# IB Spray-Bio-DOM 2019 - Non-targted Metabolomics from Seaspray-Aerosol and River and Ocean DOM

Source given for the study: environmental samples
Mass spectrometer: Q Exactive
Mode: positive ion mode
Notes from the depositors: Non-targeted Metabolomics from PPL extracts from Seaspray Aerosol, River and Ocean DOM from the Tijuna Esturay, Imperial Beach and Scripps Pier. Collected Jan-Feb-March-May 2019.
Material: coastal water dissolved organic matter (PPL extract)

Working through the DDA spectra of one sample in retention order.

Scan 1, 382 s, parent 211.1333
211.1323 3 <C12H19O3+ (precursor)>, 193.1225 17 <C12H17O2+ loss of H2O>, 175.1120 15 <C12H15O+ loss of 2 H2O>, 165.1276 5 <C11H17O+ loss of CH2O2>, 157.1013 3, 153.0911 4 <C9H13O2+ loss of C3H6O>, 151.1120 38 <C10H15O+ loss of C2H4O2>, 147.1170 13 <C11H15+ loss of CH2O2 + H2O>, 135.0806 100 <C9H11O+ loss of C3H8O2>, 133.1013 4 <C10H13+ loss of C2H6O3>, 125.0963 5 <C8H13O+ loss of C4H6O2>, 123.1169 11 <C9H15+ loss of C3H4O3>, 123.0806 6, 121.1013 3, 119.0857 7 <C9H11+ loss of C3H8O3>, 113.0598 15 <C6H9O2+ loss of C6H10O>, 109.1013 9 <C8H13+>, 109.0649 46 <C7H9O+>, 107.0857 18 <C8H11+>, 95.0856 3, 85.0650 24 <C5H9O+>, 81.0701 4
Interpretation: The ion is C12H19O3+. (p = 1.00)

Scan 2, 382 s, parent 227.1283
227.1275 15 <C12H19O4+ (precursor)>, 209.1176 19 <C12H17O3+ loss of H2O>, 191.1070 23 <C12H15O2+ loss of 2 H2O>, 181.1227 15 <C11H17O2+ loss of CH2O2>, 169.0864 49 <C9H13O3+ loss of C3H6O>, 167.1072 24 <C10H15O2+ loss of C2H4O2>, 163.1121 23 <C11H15O+ loss of CH2O2 + H2O>, 149.0965 36 <C10H13O+ loss of C2H6O3>, 140.0708 12, 139.1121 12 <C9H15O+ loss of C3H4O3>, 135.0807 18 <C9H11O+ loss of C3H8O3>, 125.0964 20 <C8H13O+>, 125.0601 13 <C7H9O2+>, 123.0807 100, 121.1014 47, 113.0599 17 <C6H9O2+>, 109.1015 23 <C8H13+>, 109.0651 47 <C7H9O+>, 107.0858 22 <C8H11+>, 97.0651 14 <C6H9O+>, 95.0857 20 <C7H11+>, 81.0703 13 <C6H9+>
Interpretation: C12H19O4+; most likely C12H18O4 as [M+H]+. No structure assigned. (p = 0.84)

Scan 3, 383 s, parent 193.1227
193.1225 13 <C12H17O2+ (precursor)>, 175.1121 12 <C12H15O+ loss of H2O>, 157.1015 3, 151.1121 16 <C10H15O+ loss of C2H2O>, 147.1171 7 <C11H15+ loss of CH2O2>, 135.0807 100 <C9H11O+ loss of C3H6O>, 133.1015 5 <C10H13+ loss of C2H4O2>, 123.1170 4 <C9H15+ loss of C3H2O2>, 119.0857 5 <C9H11+ loss of C3H6O2>, 109.0650 36 <C7H9O+ loss of C5H8O>, 107.0858 14 <C8H11+ loss of C4H6O2>, 105.0701 3, 85.0651 32 <C5H9O+>, 81.0702 3
Interpretation: The ion is C12H17O2+. (p = 1.00)

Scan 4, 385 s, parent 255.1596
237.1488 6 <C14H21O3+ loss of H2O>, 219.1384 5 <C14H19O2+ loss of 2 H2O>, 209.1174 5 <C12H17O3+ loss of C2H6O>, 195.1018 5 <C11H15O3+ loss of C3H8O>, 181.0863 4, 179.1069 100 <C11H15O2+ loss of C3H8O2>, 177.1277 4 <C12H17O+ loss of C2H6O3>, 161.0965 4 <C11H13O+ loss of C3H10O3>, 159.1172 6 <C12H15+ loss of C2H8O4>, 151.0757 4, 139.0756 14 <C8H11O2+>, 137.0964 42 <C9H13O+>, 135.0806 4, 123.0806 17, 121.1014 3, 119.0858 4, 109.1014 6 <C8H13+>, 109.0650 7 <C7H9O+>, 97.0650 4 <C6H9O+>, 95.0857 3
Interpretation: The ion is C14H23O4+. (p = 1.00)

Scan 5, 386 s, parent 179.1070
179.1069 32 <C11H15O2+ (precursor)>, 161.1329 3, 161.0965 10 <C11H13O+ loss of H2O>, 151.1122 4, 137.0964 100 <C9H13O+ loss of C2H2O>, 137.0602 11 <C8H9O2+ loss of C3H6>, 133.1015 10 <C10H13+ loss of CH2O2>, 123.0807 12, 121.1014 7, 121.0650 3, 119.0858 8 <C9H11+ loss of C2H4O2>, 109.1015 4 <C8H13+ loss of C3H2O2>, 109.0650 15 <C7H9O+ loss of C4H6O>, 107.0858 4, 105.0701 6 <C8H9+ loss of C3H6O2>, 95.0858 6 <C7H11+ loss of C4H4O2>, 93.0701 3, 81.0703 3
Interpretation: The ion is C11H15O2+. Likely class: Organooxygen compounds. (p = 1.00)

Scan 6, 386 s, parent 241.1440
241.1429 5 <C13H21O4+ (precursor)>, 223.1333 24 <C13H19O3+ loss of H2O>, 205.1228 13 <C13H17O2+ loss of 2 H2O>, 195.1384 8 <C12H19O2+ loss of CH2O2>, 181.0864 4, 177.1278 14 <C12H17O+ loss of CH2O2 + H2O>, 163.1122 6 <C11H15O+ loss of C2H6O3>, 159.1172 5 <C12H15+ loss of CH6O4>, 149.1328 3, 149.0964 4, 137.0965 3, 135.1170 4 <C10H15+>, 123.0806 8, 121.1014 13, 119.0858 4, 113.0599 100 <C6H9O2+>, 111.0807 36 <C7H11O+>, 109.1014 3, 109.0651 3, 107.0857 4, 93.0701 4
Interpretation: C13H21O4+; most likely C13H20O4 as [M+H]+. No structure assigned. (p = 0.79)

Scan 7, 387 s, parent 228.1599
211.1333 31 <C12H19O3+ loss of NH3>, 193.1227 83 <C12H17O2+ loss of H2O + NH3>, 175.1121 25 <C12H15O+ loss of 2 H2O + NH3>, 165.1276 8 <C11H17O+ loss of CH5NO2>, 151.1121 18 <C10H15O+ loss of C2H7NO2>, 147.1171 9 <C11H15+ loss of CH7NO3>, 135.0807 100 <C9H11O+ loss of C3H11NO2>, 124.0841 3, 123.1171 5 <C9H15+>, 123.0808 3, 113.0599 13 <C6H9O2+>, 109.1014 3, 109.0651 49 <C7H9O+>, 107.0857 7 <C8H11+>, 85.0651 21 <C5H9O+>
Interpretation: The ion is C12H22NO3+. (p = 1.00)

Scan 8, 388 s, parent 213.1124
213.1120 8 <C11H17O4+ (precursor)>, 195.1019 14 <C11H15O3+ loss of H2O>, 185.1175 8 <C10H17O3+ loss of CO>, 177.0913 53 <C11H13O2+ loss of 2 H2O>, 167.1069 26 <C10H15O2+ loss of CH2O2>, 155.0705 85 <C8H11O3+ loss of C3H6O>, 153.0912 8 <C9H13O2+ loss of C2H4O2>, 149.0963 29 <C10H13O+ loss of CH2O2 + H2O>, 137.0963 4, 135.0806 9 <C9H11O+ loss of C2H6O3>, 127.0755 9 <C7H11O2+ loss of C4H6O2>, 125.0963 12 <C8H13O+ loss of C3H4O3>, 123.0806 100, 121.1014 9, 115.0756 4, 111.0806 78 <C7H11O+>, 109.1014 7 <C8H13+>, 109.0650 7 <C7H9O+>, 107.0857 18 <C8H11+>, 99.0806 8 <C6H11O+>, 97.0649 5 <C6H9O+>, 93.0700 10 <C7H9+>
Interpretation: The ion is C11H17O4+. (p = 1.00)

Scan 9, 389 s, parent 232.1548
215.1283 8 <C11H19O4+ loss of NH3>, 165.0913 3, 155.1069 100 <C9H15O2+ loss of C2H7NO2>, 137.0963 40 <C9H13O+ loss of C2H9NO3>, 119.0857 3, 113.0599 9 <C6H9O2+>, 109.1014 48 <C8H13+>, 99.0806 4 <C6H11O+>, 95.0857 13 <C7H11+>
Interpretation: The ion is C11H22NO4+. (p = 1.00)

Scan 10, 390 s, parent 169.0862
169.0864 13 <C9H13O3+ (precursor)>, 151.0758 4, 141.0913 4, 127.0756 6 <C7H11O2+ loss of C2H2O>, 123.1170 8, 123.0807 48, 111.0806 4 <C7H11O+ loss of C2H2O2>, 111.0443 14 <C6H7O2+ loss of C3H6O>, 109.1014 14, 109.0651 100 <C7H9O+ loss of C2H4O2>, 99.0806 3, 95.0857 4, 81.0702 44 <C6H9+ loss of C3H4O3>, 79.0546 7 <C6H7+ loss of C3H6O3>
Interpretation: The ion is C9H13O3+. (p = 1.00)

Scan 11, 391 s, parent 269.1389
269.1383 22 <C14H21O5+ (precursor)>, 251.1282 11 <C14H19O4+ loss of H2O>, 209.1175 17 <C12H17O3+ loss of C2H4O2>, 191.1070 100 <C12H15O2+ loss of C2H6O3>, 173.0965 15 <C12H13O+ loss of C2H8O4>, 171.0656 14 <C8H11O4+ loss of C6H10O>, 167.1070 25 <C10H15O2+>, 163.1122 17 <C11H15O+>, 151.0757 55 <C9H11O2+>, 149.0964 25 <C10H13O+>, 145.1015 10 <C11H13+>, 139.0756 31 <C8H11O2+>, 137.0964 11 <C9H13O+>, 131.0858 12 <C10H11+>, 125.0965 9 <C8H13O+>, 123.0807 92, 121.1014 15, 111.0807 8 <C7H11O+>, 111.0442 11 <C6H7O2+>, 109.0650 12 <C7H9O+>, 107.0858 18 <C8H11+>, 97.0650 9 <C6H9O+>
Interpretation: The ion is C14H21O5+. (p = 1.00)

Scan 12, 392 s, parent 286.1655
269.1392 9 <C14H21O5+ loss of NH3>, 251.1285 8 <C14H19O4+ loss of H2O + NH3>, 211.0970 7 <C11H15O4+ loss of C3H9NO>, 209.1178 17 <C12H17O3+ loss of C2H7NO2>, 205.1230 4 <C13H17O2+ loss of CH7NO3>, 191.1071 14 <C12H15O2+ loss of C2H9NO3>, 179.1071 8 <C11H15O2+>, 173.0966 9 <C12H13O+>, 167.1071 99 <C10H15O2+>, 163.1122 11 <C11H15O+>, 151.0758 9 <C9H11O2+>, 149.0964 18 <C10H13O+>, 145.1014 7 <C11H13+>, 141.0914 12 <C8H13O2+>, 139.1120 15 <C9H15O+>, 139.0757 35 <C8H11O2+>, 137.0964 9 <C9H13O+>, 123.1170 11 <C9H15+>, 123.0807 100, 121.1015 19, 111.0443 39 <C6H7O2+>, 107.0858 9 <C8H11+>
Interpretation: The ion is C14H24NO5+. (p = 1.00)

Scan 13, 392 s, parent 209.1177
209.1171 31 <C12H17O3+ (precursor)>, 191.1434 37, 191.1070 37 <C12H15O2+ loss of H2O>, 167.1071 92 <C10H15O2+ loss of C2H2O>, 163.1121 36 <C11H15O+ loss of CH2O2>, 151.1121 73 <C10H15O+ loss of C2H2O2>, 151.0759 21 <C9H11O2+ loss of C3H6O>, 149.1328 22, 149.0965 86 <C10H13O+ loss of C2H4O2>, 145.1015 31 <C11H13+ loss of CH2O2 + H2O>, 139.1120 53 <C9H15O+ loss of C3H2O2>, 123.1171 42 <C9H15+ loss of C3H2O3>, 123.0807 18, 121.1015 100, 113.0599 17 <C6H9O2+ loss of C6H8O>, 111.0443 88 <C6H7O2+ loss of C6H10O>, 109.0651 29 <C7H9O+>, 107.0858 34 <C8H11+>, 95.0858 20 <C7H11+>, 93.0701 21 <C7H9+>, 84.9600 19, 81.0703 22 <C6H9+>
Interpretation: The ion is C12H17O3+. (p = 1.00)

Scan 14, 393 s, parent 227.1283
227.1270 12 <C12H19O4+ (precursor)>, 191.1070 19 <C12H15O2+ loss of 2 H2O>, 181.1227 21 <C11H17O2+ loss of CH2O2>, 169.0863 71 <C9H13O3+ loss of C3H6O>, 167.1070 11 <C10H15O2+ loss of C2H4O2>, 163.1121 20 <C11H15O+ loss of CH2O2 + H2O>, 151.1120 10 <C10H15O+ loss of C2H4O3>, 151.0759 11 <C9H11O2+ loss of C3H8O2>, 149.0965 31 <C10H13O+ loss of C2H6O3>, 145.1015 12 <C11H13+ loss of CH6O4>, 135.0807 12 <C9H11O+ loss of C3H8O3>, 123.0807 100, 121.1015 34, 119.0858 10 <C9H11+>, 113.0600 11 <C6H9O2+>, 111.0807 11 <C7H11O+>, 111.0443 11 <C6H7O2+>, 109.0651 29 <C7H9O+>, 107.0858 23 <C8H11+>, 97.0650 10 <C6H9O+>, 95.0858 16 <C7H11+>, 93.0701 11 <C7H9+>
Interpretation: C12H19O4+; most likely C12H18O4 as [M+H]+. No structure assigned. (p = 0.84)

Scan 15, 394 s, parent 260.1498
243.1233 12 <C12H19O5+ loss of NH3>, 201.1123 5 <C10H17O4+ loss of C2H5NO>, 183.1020 69 <C10H15O3+ loss of C2H7NO2>, 169.0862 3, 145.0499 3, 137.0964 10 <C9H13O+>, 127.0756 6 <C7H11O2+>, 123.1170 3, 109.0651 100 <C7H9O+>, 81.0702 16 <C6H9+>
Interpretation: The ion is C12H22NO5+. (p = 0.99)

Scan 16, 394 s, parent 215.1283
215.1281 10 <C11H19O4+ (precursor)>, 197.1174 9 <C11H17O3+ loss of H2O>, 169.1229 7 <C10H17O2+ loss of CH2O2>, 165.0914 6 <C10H13O2+ loss of CH6O2>, 155.1070 41 <C9H15O2+ loss of C2H4O2>, 151.1122 4, 137.0965 55 <C9H13O+ loss of C2H6O3>, 133.1017 3, 123.0807 5, 119.0858 7 <C9H11+ loss of C2H8O4>, 113.0600 19 <C6H9O2+>, 111.0807 5 <C7H11O+>, 109.1015 100 <C8H13+>, 107.0858 3, 99.0807 9 <C6H11O+>, 99.0443 4 <C5H7O2+>, 97.0650 4, 95.0858 30 <C7H11+>, 93.0701 3, 85.0651 4, 83.0859 3, 81.0702 10 <C6H9+>
Interpretation: The ion is C11H19O4+. (p = 1.00)

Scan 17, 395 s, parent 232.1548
215.1284 13 <C11H19O4+ loss of NH3>, 201.1126 12 <C10H17O4+ loss of CH5N>, 197.1177 6 <C11H17O3+ loss of H2O + NH3>, 191.0708 3, 169.1228 18 <C10H17O2+ loss of CH5NO2>, 165.0915 17 <C10H13O2+ loss of CH9NO2>, 155.1071 100 <C9H15O2+ loss of C2H7NO2>, 137.0965 51 <C9H13O+ loss of C2H9NO3>, 119.0859 5 <C9H11+>, 113.0600 15 <C6H9O2+>, 109.1015 48 <C8H13+>, 99.0807 4 <C6H11O+>, 95.0858 14 <C7H11+>, 81.0702 3
Interpretation: The ion is C11H22NO4+. (p = 1.00)

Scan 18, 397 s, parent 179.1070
179.1069 85 <C11H15O2+ (precursor)>, 161.0965 86 <C11H13O+ loss of H2O>, 151.1121 26 <C10H15O+ loss of CO>, 146.0729 8, 143.0859 9 <C11H11+ loss of 2 H2O>, 137.0964 34 <C9H13O+ loss of C2H2O>, 137.0600 25 <C8H9O2+ loss of C3H6>, 133.1015 100 <C10H13+ loss of CH2O2>, 131.0858 7 <C10H11+ loss of CH4O2>, 123.1170 44 <C9H15+ loss of C2O2>, 123.0807 10, 121.1014 9, 121.0650 11 <C8H9O+ loss of C3H6O>, 119.0857 17 <C9H11+ loss of C2H4O2>, 109.1014 17 <C8H13+ loss of C3H2O2>, 109.0650 15 <C7H9O+ loss of C4H6O>, 107.0858 12 <C8H11+ loss of C3H4O2>, 105.0701 58 <C8H9+ loss of C3H6O2>, 95.0857 10 <C7H11+ loss of C4H4O2>, 93.0701 13 <C7H9+ loss of C4H6O2>, 91.0544 20 <C7H7+ loss of C4H8O2>, 81.0702 18 <C6H9+ loss of C5H6O2>
Interpretation: The ion is C11H15O2+. (p = 1.00)

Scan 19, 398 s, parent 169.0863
169.0861 7 <C9H13O3+ (precursor)>, 141.0911 4, 127.0754 3, 123.0805 42, 111.0441 12 <C6H7O2+ loss of C3H6O>, 109.0649 100 <C7H9O+ loss of C2H4O2>, 81.0701 35 <C6H9+ loss of C3H4O3>, 79.0545 7 <C6H7+ loss of C3H6O3>
Interpretation: The ion is C9H13O3+. (p = 1.00)

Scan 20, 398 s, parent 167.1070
167.1070 34 <C10H15O2+ (precursor)>, 149.0964 10 <C10H13O+ loss of H2O>, 139.1120 65 <C9H15O+ loss of CO>, 125.0962 4 <C8H13O+ loss of C2H2O>, 123.1170 38 <C9H15+ loss of CO2>, 123.0808 4, 121.1014 100, 120.9810 3, 111.0806 4, 111.0443 19 <C6H7O2+ loss of C4H8>, 109.0650 25 <C7H9O+ loss of C3H6O>, 107.0858 17 <C8H11+ loss of C2H4O2>, 105.0701 7 <C8H9+ loss of C2H6O2>, 102.9705 6, 97.0650 6 <C6H9O+ loss of C4H6O>, 95.0857 7 <C7H11+ loss of C3H4O2>, 93.0701 16 <C7H9+ loss of C3H6O2>, 91.0545 3, 85.0287 4, 84.9600 25, 81.0702 29 <C6H9+ loss of C4H6O2>, 79.0546 7 <C6H7+ loss of C4H8O2>
Interpretation: C10H15O2+; most likely C10H14O2 as [M+H]+. No structure assigned. (p = 0.75)
